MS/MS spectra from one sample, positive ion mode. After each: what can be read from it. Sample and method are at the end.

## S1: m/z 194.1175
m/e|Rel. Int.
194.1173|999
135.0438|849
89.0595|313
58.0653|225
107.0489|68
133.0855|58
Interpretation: C11H16NO2+; most likely C11H15NO2 as [M+H]+. No structure assigned. Estimated probability 0.98.
Annotated peaks: 194.1173 precursor | 135.0438 C8H7O2+ loss of C3H9N | 107.0489 C7H7O+ loss of C4H9NO | 58.0653 C3H8N+ loss of C8H8O2
Chance of each structure for C11H15NO2 [M+H]+: Butyl 4-aminobenzoate, CCCCOC(=O)c1ccc(N)cc1 (0.34) | pentyl pyridine-4-carboxylate, CCCCCOC(=O)c1ccncc1 (0.05) | something else (0.61)

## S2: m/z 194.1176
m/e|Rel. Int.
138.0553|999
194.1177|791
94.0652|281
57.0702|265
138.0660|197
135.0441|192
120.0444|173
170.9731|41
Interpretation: C11H16NO2+; most likely C11H15NO2 as [M+H]+. No structure assigned. Class: Benzene and substituted derivatives. Estimated probability 0.94.
Annotated peaks: 194.1177 precursor | 138.0553 C7H8NO2+ loss of C4H8 | 135.0441 C8H7O2+ loss of C3H9N | 120.0444 C7H6NO+ loss of C4H10O | 94.0652 C6H8N+ loss of C5H8O2 | 57.0702 C4H9+ loss of C7H7NO2
Chance of each structure for C11H15NO2 [M+H]+: Butyl 4-aminobenzoate, CCCCOC(=O)c1ccc(N)cc1 (0.41) | 4-(Butylamino)benzoic acid, CCCCNc1ccc(C(=O)O)cc1 (0.11) | something else (0.48)

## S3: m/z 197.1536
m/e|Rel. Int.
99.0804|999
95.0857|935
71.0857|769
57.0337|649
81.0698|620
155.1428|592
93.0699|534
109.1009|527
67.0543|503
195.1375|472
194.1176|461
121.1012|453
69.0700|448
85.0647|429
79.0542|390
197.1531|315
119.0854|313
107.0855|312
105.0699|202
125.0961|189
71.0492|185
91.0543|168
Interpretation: Composition C12H21O2+; not identified further. Estimated probability 0.92.
Annotated peaks: 197.1531 precursor | 155.1428 C10H19O+ loss of C2H2O | 125.0961 C8H13O+ loss of C4H8O | 121.1012 C9H13+ loss of C3H8O2 | 119.0854 C9H11+ loss of C3H10O2 | 109.1009 C8H13+ loss of C4H8O2 | 107.0855 C8H11+ loss of C4H10O2 | 105.0699 C8H9+ loss of C4H12O2 | 99.0804 C6H11O+ loss of C6H10O | 95.0857 C7H11+ loss of C5H10O2 | 93.0699 C7H9+ loss of C5H12O2 | 91.0543 C7H7+ loss of C5H14O2 | 85.0647 C5H9O+ loss of C7H12O | 81.0698 C6H9+ loss of C6H12O2 | 79.0542 C6H7+ loss of C6H14O2 | 71.0857 C5H11+ loss of C7H10O2 | 71.0492 C4H7O+ loss of C8H14O | 69.0700 C5H9+ loss of C7H12O2 | 67.0543 C5H7+ loss of C7H14O2 | 57.0337 C3H5O+ loss of C9H16O
